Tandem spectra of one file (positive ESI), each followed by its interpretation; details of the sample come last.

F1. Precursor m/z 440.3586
strong (>30%): 89.0602 [C4H9O2+] 133.0860 [C6H13O3+]
medium (5-30%): 85.1017 [C6H13+] 423.3307 [C22H47O7+ loss of NH3] 177.1121 [C8H17O4+] 283.1748 [C12H27O7+ loss of C10H23N] 229.2160 [C14H29O2+] 424.3345
weak (<5%): 90.0635
Annotation?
C22H50NO7+; most likely C22H46O7 as [M+NH4]+. No structure assigned. Class: Organooxygen compounds. Eluted at 5.2 min.
Candidates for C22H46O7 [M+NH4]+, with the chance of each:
45% CCCCCCCCCCOCCOCCOCCOCCOCCOCCO
6% CC(C)CCCCCCCOCCOCCOCCOCCOCCOCCO
49% not listed

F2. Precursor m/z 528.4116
strong (>30%): 89.0602 [C4H9O2+] 133.0860 [C6H13O3+]
medium (5-30%): 85.1017 [C6H13+] 177.1121 [C8H17O4+] 511.3866 [C26H55O9+ loss of NH3] 229.2164 [C14H29O2+] 117.0911 [C6H13O2+] 90.0637 273.2425 [C16H33O3+] 371.2268 [C16H35O9+ loss of C10H23N]
weak (<5%): 141.1637 [C10H21+] 200.2370 [C13H30N+] 185.1929 447.3452 83.0869 [C6H11+]
Which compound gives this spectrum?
C26H58NO9+; most likely C26H54O9 as [M+NH4]+. No structure assigned. Class: Organooxygen compounds. Eluted at 5.2 min.
Candidates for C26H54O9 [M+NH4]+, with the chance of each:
46% CCCCCCCCCCOCCOCCOCCOCCOCCOCCOCCOCCO
5% CC(C)CCCCCCCOCCOCCOCCOCCOCCOCCOCCOCCO
49% not listed

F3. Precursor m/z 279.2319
strong (>30%): 95.0860 [C7H11+ loss of C11H20O2] 81.0705 [C6H9+ loss of C12H22O2] 109.1015 [C8H13+ loss of C10H18O2] 279.2314 [C18H31O2+ precursor]
medium (5-30%): 123.1170 [C9H15+ loss of C9H16O2] 223.0754 149.0233 137.1324 [C10H17+ loss of C8H14O2] 133.0650 [C9H9O+ loss of C9H22O] 93.0704 [C7H9+ loss of C11H22O2] 121.1013 [C9H13+ loss of C9H18O2] 107.0859 [C8H11+ loss of C10H20O2] 135.1171 [C10H15+ loss of C8H16O2] 264.0964 195.0805 83.0861 [C6H11+ loss of C12H20O2] 167.0856 251.0707 173.1324 159.1169 131.0857 [C10H11+ loss of C8H20O2] 149.1345
What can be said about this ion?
The ion is C18H31O2+. Class: Fatty Acyls. Eluted at 5.2 min.

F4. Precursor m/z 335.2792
strong (>30%): 89.0602 133.0860
medium (5-30%): 85.1018 [C6H13+] 195.1227 [C8H19O5+ loss of C10H20] 177.1124 109.1014 [C8H13+] 301.2168 107.0704 [C4H11O3+] 95.0861 [C7H11+] 123.1172 [C9H15+] 151.0970 [C6H15O4+ loss of C12H24O]
weak (<5%): 271.2050 81.0705 [C6H9+] 83.0861 [C6H11+] 320.0681 90.0636 107.0859 [C8H11+] 121.1014 [C9H13+]
Identity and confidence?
C18H39O5+; most likely C18H38O5 as [M+H]+. No structure assigned. Class: Organooxygen compounds. Eluted at 5.2 min.
Candidates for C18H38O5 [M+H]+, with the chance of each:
30% 2-[2-[2-(2-decoxyethoxy)ethoxy]ethoxy]ethanol, CCCCCCCCCCOCCOCCOCCOCCO
7% 2-[2-[2-[2-(3-methylnonoxy)ethoxy]ethoxy]ethoxy]ethanol, CCCCCCC(C)CCOCCOCCOCCOCCO
6% 2-[2-[2-[2-(8-methylnonoxy)ethoxy]ethoxy]ethoxy]ethanol, CC(C)CCCCCCCOCCOCCOCCOCCO
3% 2-[2-[2-[2-(7-methylnonoxy)ethoxy]ethoxy]ethoxy]ethanol, CCC(C)CCCCCCOCCOCCOCCOCCO
54% not listed

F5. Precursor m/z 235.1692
strong (>30%): 235.1691 [C15H23O2+ precursor]
medium (5-30%): 179.1065 [C11H15O2+ loss of C4H8]
weak (<5%): 133.0648 [C9H9O+ loss of C6H14O] 180.1097 95.0860 [C7H11+ loss of C8H12O2] 81.0705 [C6H9+ loss of C9H14O2] 109.1014 [C8H13+ loss of C7H10O2] 121.1012 [C9H13+ loss of C6H10O2] 135.1168 [C10H15+ loss of C5H8O2] 107.0859 [C8H11+ loss of C7H12O2] 219.2113 217.1949 83.0861 [C6H11+ loss of C9H12O2] 123.0441 [C7H7O2+ loss of C8H16] 93.0703 [C7H9+ loss of C8H14O2] 133.1011 [C10H13+ loss of C5H10O2] 149.1322 [C11H17+ loss of C4H6O2] 119.0857 [C9H11+ loss of C6H12O2] 147.1166 [C11H15+ loss of C4H8O2] 123.1169 [C9H15+ loss of C6H8O2] 105.0702 [C8H9+ loss of C7H14O2] 217.1584 [C15H21O+ loss of H2O]
What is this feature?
C15H23O2+; most likely C15H22O2 as [M+H]+. No structure assigned. Eluted at 5.2 min.
Candidates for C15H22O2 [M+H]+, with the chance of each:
46% 3,5-Ditert-butyl-4-hydroxybenzaldehyde, CC(C)(C)c1cc(C=O)cc(C(C)(C)C)c1O
31% 3,5-Di-tert-butylsalicylaldehyde, CC(C)(C)c1cc(C=O)c(O)c(C(C)(C)C)c1
3% 3,5-Di-tert-butylbenzoic acid, CC(C)(C)c1cc(C(=O)O)cc(C(C)(C)C)c1
20% not listed

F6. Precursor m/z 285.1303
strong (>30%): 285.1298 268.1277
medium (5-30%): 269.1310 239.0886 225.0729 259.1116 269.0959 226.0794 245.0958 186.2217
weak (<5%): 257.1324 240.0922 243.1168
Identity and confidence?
Unassigned. Eluted at 5.3 min.

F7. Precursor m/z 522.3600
strong (>30%): 184.0733 [C5H15NO4P+] 104.1073 [C5H14NO+]
medium (5-30%): 124.0870 86.0969 [C5H12N+] 522.3578 [C26H53NO7P+ precursor] 81.0705 [C6H9+] 185.0768 95.0860 124.9999 [C2H6O4P+]
weak (<5%): 109.1014 504.3423 [C26H51NO6P+ loss of H2O]
Best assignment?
Tentative: LPC 18:1 (C26H52NO7P, [M+H]+). Class: lysophosphatidylcholine. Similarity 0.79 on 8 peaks. Eluted at 5.3 min.

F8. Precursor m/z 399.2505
strong (>30%): 199.0729 [C6H16O5P+] 299.1614 [C12H28O6P+ (piece *OP(=O)(OCCOCCCC)OCCOCCCC)] 101.0964 [C6H13O+ (piece *CCOCCCC)]
medium (5-30%): 83.0861 [C6H11+] 143.0104 [C2H8O5P+] 98.9845 [H4O4P+] 200.0763 399.2493 [C18H40O7P+ precursor] 300.1649 125.0000 [C2H6O4P+]
What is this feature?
[M+H]+, C18H39O7P, CCCCOCCOP(=O)(OCCOCCCC)OCCOCCCC, Tri(butoxyethyl)phosphate [level 2] Stereochemistry is not determined. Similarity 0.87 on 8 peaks. Eluted at 5.3 min.

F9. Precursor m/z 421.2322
strong (>30%): 421.2323 [C18H39NaO7P+ precursor] 146.9817 [C2H5NaO4P+] 321.1434 [C12H27NaO6P+ loss of C6H12O]
medium (5-30%): 221.0548 [C6H15NaO5P+] 203.0442 [C6H13NaO4P+] 322.1470
weak (<5%): 141.0885 [C6H14NaO2+]
Annotation?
C18H39NaO7P+; most likely C18H39O7P as [M+Na]+. No structure assigned. Class: Organic phosphoric acids and derivatives. Eluted at 5.3 min.

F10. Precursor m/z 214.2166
strong (>30%): 214.2164 [C13H28NO+ precursor]
medium (5-30%): 130.1227 [C7H16NO+ loss of C6H12]
weak (<5%): 85.1026 [C6H13+ loss of C7H15NO] 95.0869 [C7H11+ loss of C6H17NO] 99.0807 [C6H11O+ loss of C7H17N] 131.1261 116.1450
What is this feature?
C13H28NO+; most likely C13H27NO as [M+H]+. No structure assigned. Eluted at 5.3 min.

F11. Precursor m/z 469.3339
strong (>30%): 469.3337 [C30H45O4+ precursor]
medium (5-30%): 95.0859 [C7H11+] 135.1168 [C10H15+] 109.1027 107.0871 423.3261 [C29H43O2+ loss of CH2O2] 119.0858 [C9H11+] 121.1014 [C9H13+] 189.1641 [C14H21+] 81.0704 [C6H9+] 133.1012 [C10H13+] 93.0704 [C7H9+] 147.1167 [C11H15+] 451.3200 [C30H43O3+ loss of H2O] 89.0603 173.1324 [C13H17+] 233.1535 [C15H21O2+] 159.1191 175.1482 [C13H19+] 217.1620 187.1480 [C14H19+] 123.1170 [C9H15+]
What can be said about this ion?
The ion is C30H45O4+. Class: Prenol lipids. Eluted at 5.4 min.

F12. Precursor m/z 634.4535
strong (>30%): 89.0602 [C4H9O2+ (piece *CCOCCO)] 133.0859 [C6H13O3+ (piece *CCOCCOCCO)] 291.2314 [C19H31O2+ (piece *CCOCCOc1ccc(CCCCCCCCC)cc1)]
medium (5-30%): 247.2054 [C17H27O+ (piece *CCOc1ccc(CCCCCCCCC)cc1)] 177.1121 [C8H17O4+ (piece *CCOCCOCCOCCO)] 85.1017 [C6H13+ (piece *CCCCCC)] 121.0649 [C8H9O+] 87.0446 [C4H7O2+] 165.0909 [C10H13O2+] 617.4266 [C33H61O10+ loss of NH3] 147.0803 [C10H11O+] 292.2348 131.0703 [C6H11O3+] 184.0732 335.2579 [C21H35O3+ (piece *CCOCCOCCOc1ccc(CCCCCCCCC)cc1)] 149.0960 [C10H13O+] 618.4289 134.0894
weak (<5%): 90.0635 491.2844 [C24H43O10+ (piece *c1ccc(OCCOCCOCCOCCOCCOCCOCCOCCOCCO)cc1)] 209.1167 [C12H17O3+] 175.0964 [C8H15O4+]
What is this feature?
Nonoxynol-9, C33H60O10, [M+NH4]+, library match (level 2). SMILES CCCCCCCCCc1ccc(OCCOCCOCCOCCOCCOCCOCCOCCOCCO)cc1. Class: Benzenoids > Phenol ethers. Eluted at 5.4 min.

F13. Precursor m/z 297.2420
strong (>30%): 183.1378 [C11H19O2+ loss of C7H14O] 282.1428 186.2214 95.0859 [C7H11+] 279.2315 [C18H31O2+ loss of H2O] 81.0704 [C6H9+]
medium (5-30%): 145.1010 [C11H13+ loss of C7H20O3] 153.1272 [C10H17O+ loss of C8H16O2] 109.1014 [C8H13+ loss of C10H20O3] 251.2365 [C17H31O+ loss of CH2O2] 253.1947 121.1013 [C9H13+ loss of C9H20O3] 239.0884 169.1585 [C11H21O+ loss of C7H12O2] 135.1168 [C10H15+ loss of C8H18O3] 253.1041 107.0858 [C8H11+ loss of C10H22O3] 83.0860 [C6H11+] 93.0702 [C7H9+] 184.1412 123.1169 [C9H15+ loss of C9H18O3] 261.2212 [C18H29O+ loss of 2 H2O]
Best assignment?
The ion is C18H33O3+. Eluted at 5.4 min.

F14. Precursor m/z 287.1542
strong (>30%): 180.0806 [C13H10N+ loss of C7H9N] 181.0879 [C13H11N+•] 198.1150 [C13H14N2+•]
medium (5-30%): 287.1534 [C20H19N2+ precursor] 182.0920 183.1043 197.1071 [C13H13N2+ loss of C7H6]
weak (<5%): 195.0913 [C13H11N2+ loss of C7H8]
What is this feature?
C20H19N2+; most likely C20H18N2 as [M+H]+. No structure assigned. Eluted at 5.4 min.

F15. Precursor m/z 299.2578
strong (>30%): 97.1016 [C7H13+] 95.0859 [C7H11+] 83.0860 [C6H11+] 109.1014 [C8H13+ loss of C10H22O3] 133.1012 [C10H13+ loss of C8H22O3] 173.1323 81.0704 [C6H9+] 186.2214 255.2104 299.2571 [C18H35O3+ precursor] 259.1112 253.1950 99.0808 [C6H11O+] 111.1170 [C8H15+ loss of C10H20O3] 273.1271 123.1169 [C9H15+ loss of C9H20O3] 147.1167 [C11H15+ loss of C7H20O3] 121.1013 [C9H13+ loss of C9H22O3] 145.1010 [C11H13+ loss of C7H22O3] 131.0855 [C10H11+ loss of C8H24O3] 135.1168 [C10H15+ loss of C8H20O3]
medium (5-30%): 107.0858 [C8H11+ loss of C10H24O3]
Best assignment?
The ion is C18H35O3+. Eluted at 5.4 min.

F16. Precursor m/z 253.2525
strong (>30%): 95.0860 [C7H11+ loss of C10H22O] 81.0704 [C6H9+ loss of C11H24O] 109.1014 [C8H13+ loss of C9H20O] 83.0861 [C6H11+ loss of C11H22O] 173.1324 97.1016 [C7H13+ loss of C10H20O] 123.1170 [C9H15+ loss of C8H18O] 219.2105 [C16H27+ loss of CH6O] 121.1013 [C9H13+ loss of C8H20O] 213.0367
medium (5-30%): 135.1169 [C10H15+ loss of C7H18O] 107.0858 [C8H11+ loss of C9H22O] 253.2564 141.1274 [C9H17O+ loss of C8H16] 237.2209 [C16H29O+ loss of CH4] 111.1183 149.1326 93.0703 [C7H9+ loss of C10H24O] 211.1479 137.1341 155.0855 85.1017 [C6H13+ loss of C11H20O]
Best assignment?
The ion is C17H33O+. Eluted at 5.5 min.

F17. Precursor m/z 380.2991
strong (>30%): 89.0602 [C4H9O2+] 195.1226 [C8H19O5+ loss of C11H23NO] 133.0859 [C6H13O3+] 335.2786 [C18H39O5+ loss of CH3NO]
medium (5-30%): 85.1017 [C6H13+] 177.1120 [C8H17O4+] 336.2823 107.0706 [C4H11O3+] 196.1259 151.0963 [C6H15O4+] 95.0860 [C7H11+] 364.1296 109.1014 [C8H13+] 363.1389 83.0862 [C6H11+] 90.0635 229.2159 [C14H29O2+ loss of C5H13NO4]
weak (<5%): 81.0704 [C6H9+]
Best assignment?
C19H42NO6+; most likely C19H38O6 as [M+NH4]+. No structure assigned. Class: Carboxylic acids and derivatives. Eluted at 5.5 min.
Candidates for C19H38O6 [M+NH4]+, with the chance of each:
18% CCCCCCCCCCOCCOCCOCCOCCOC=O (in silico)
82% not listed

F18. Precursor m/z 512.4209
strong (>30%): 89.0602 [C4H9O2+] 133.0860 [C6H13O3+] 200.2372 [C13H30N+]
medium (5-30%): 85.1017 [C6H13+] 177.1120 [C8H17O4+] 495.3921 [C26H55O8+ loss of NH3] 327.2008 [C14H31O8+ loss of C12H27N] 236.1490 [C10H22NO5+] 496.3956 201.2408 257.2470 [C16H33O2+] 117.0912 [C6H13O2+] 95.0860 [C7H11+] 81.0705 [C6H9+] 97.1017 [C7H13+]
weak (<5%): 90.0636 109.1014 [C8H13+] 83.0861 [C6H11+] 87.0446 [C4H7O2+]
What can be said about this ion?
The ion is C26H58NO8+. Class: Organooxygen compounds. Eluted at 5.5 min.

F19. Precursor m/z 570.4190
strong (>30%): 89.0602 [C4H9O2+] 133.0860 [C6H13O3+]
medium (5-30%): 177.1122 [C8H17O4+] 371.2274 [C16H35O9+ loss of C12H25NO] 85.1017 [C6H13+] 570.4260 [C28H60NO10+ precursor] 200.2370 [C13H30N+] 95.0861 [C7H11+] 205.1099 87.0446 [C4H7O2+]
weak (<5%): 109.1015 [C8H13+] 215.1432 [C15H19O+] 81.0705 [C6H9+] 117.0914 [C6H13O2+] 134.0894 243.2323 [C15H31O2+] 90.0636 121.1027 372.2296
What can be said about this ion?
C28H60NO10+; most likely C28H56O10 as [M+NH4]+. No structure assigned. Class: Carboxylic acids and derivatives. Eluted at 5.5 min.

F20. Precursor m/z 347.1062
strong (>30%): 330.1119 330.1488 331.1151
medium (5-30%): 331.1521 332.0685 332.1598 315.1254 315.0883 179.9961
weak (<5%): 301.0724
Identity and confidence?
No confident match or formula. Eluted at 5.5 min.

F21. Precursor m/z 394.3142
strong (>30%): 89.0602 [C4H9O2+] 195.1226 [C8H19O5+ loss of C12H25NO] 133.0859 [C6H13O3+] 349.2944 [C19H41O5+ loss of CH3NO]
medium (5-30%): 85.1017 [C6H13+] 177.1121 [C8H17O4+] 350.2983 196.1261 151.0964 [C6H15O4+] 107.0705 [C4H11O3+]
weak (<5%): 90.0635 95.0860 [C7H11+]
What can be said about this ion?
C20H44NO6+; most likely C20H40O6 as [M+NH4]+. No structure assigned. Eluted at 5.6 min.
Candidates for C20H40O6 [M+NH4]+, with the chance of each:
11% CCCCCCCCCCCOCCOCCOCCOCCOC=O (in silico)
3% CCCCCCCCC=COCCOCCOCCOCCOCCO (in silico)
86% not listed

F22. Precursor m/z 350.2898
strong (>30%): 151.0965 [C6H15O4+ loss of C12H25NO] 89.0602
medium (5-30%): 335.2942 133.0860 333.1629 95.0860 [C7H11+] 85.1017 [C6H13+] 81.0705 [C6H9+] 109.1015 [C8H13+] 179.0913 [C7H15O5+ loss of C11H25N] 305.2695 [C17H37O4+ loss of CH3NO] 123.1170 [C9H15+] 152.0999 334.1728 83.0861 [C6H11+] 97.1016 [C7H13+] 121.1014 [C9H13+] 107.0858 [C8H11+] 107.0707 [C4H11O3+]
weak (<5%): 161.0807 [C7H13O4+ loss of C11H27NO] 135.1169 [C10H15+] 90.0635
Which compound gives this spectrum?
C18H40NO5+; most likely C18H36O5 as [M+NH4]+. No structure assigned. Eluted at 5.6 min.
Candidates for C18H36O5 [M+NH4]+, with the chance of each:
15% CCCCCCCCCCCOCCOCCOCCOC=O (in silico)
85% not listed

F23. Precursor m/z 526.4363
strong (>30%): 89.0602 133.0860
medium (5-30%): 200.2372 [C13H30N+] 177.1121 327.2010 [C14H31O8+ loss of C13H29N] 85.1018 [C6H13+] 509.4063 [C27H57O8+ loss of NH3] 271.2633 [C17H35O2+] 95.0860 [C7H11+]
weak (<5%): 97.1016 [C7H13+] 90.0635 134.0892 109.1015 [C8H13+] 117.0913 [C6H13O2+] 510.4128 83.0862 [C6H11+] 87.0446 [C4H7O2+] 201.2406
Which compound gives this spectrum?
The ion is C27H60NO8+. Class: Organooxygen compounds. Eluted at 5.6 min.

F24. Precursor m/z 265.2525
strong (>30%): 265.2523 [C18H33O+ precursor] 95.0860 [C7H11+ loss of C11H22O] 81.0704 [C6H9+ loss of C12H24O] 97.1016 [C7H13+ loss of C11H20O] 109.1014 [C8H13+ loss of C10H20O] 83.0861 [C6H11+ loss of C12H22O] 135.1169 [C10H15+ loss of C8H18O] 247.2419 [C18H31+ loss of H2O] 121.1014 [C9H13+ loss of C9H20O]
medium (5-30%): 98.9846 111.1171 [C8H15+ loss of C10H18O] 149.1325 [C11H17+ loss of C7H16O] 123.1184 107.0870 93.0703 [C7H9+ loss of C11H24O] 85.0297 163.1480 [C12H19+ loss of C6H14O] 177.1639 [C13H21+ loss of C5H12O] 97.0653 [C6H9O+ loss of C12H24] 137.1324 [C10H17+ loss of C8H16O] 85.1017 [C6H13+ loss of C12H20O] 151.1484 [C11H19+ loss of C7H14O]
Annotation?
The ion is C18H33O+. Eluted at 5.6 min.

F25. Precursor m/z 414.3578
strong (>30%): 104.0710 [C4H10NO2+]
medium (5-30%): 97.1016 [C7H13+] 83.0861 [C6H11+] 396.3468 [C24H46NO3+ loss of H2O] 102.0553 [C4H8NO2+] 111.1171 [C8H15+] 293.2834 [C20H37O+ loss of C4H11NO3]
weak (<5%): 105.0742
Identity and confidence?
The ion is C24H48NO4+. Class: Carboxylic acids and derivatives. Eluted at 5.7 min.

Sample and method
Organism listed for the study: Homo sapiens
Mass spectrometer: Q Exactive
Study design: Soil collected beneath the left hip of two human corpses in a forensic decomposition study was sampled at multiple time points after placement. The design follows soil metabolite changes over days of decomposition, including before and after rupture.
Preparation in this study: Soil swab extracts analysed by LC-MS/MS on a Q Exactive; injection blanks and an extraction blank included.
Setting: pine forest
Treatment: corpse decomposition
Time: 4 days since placement
Material: soil beneath corpse left hip
Health: pre rupture
Project: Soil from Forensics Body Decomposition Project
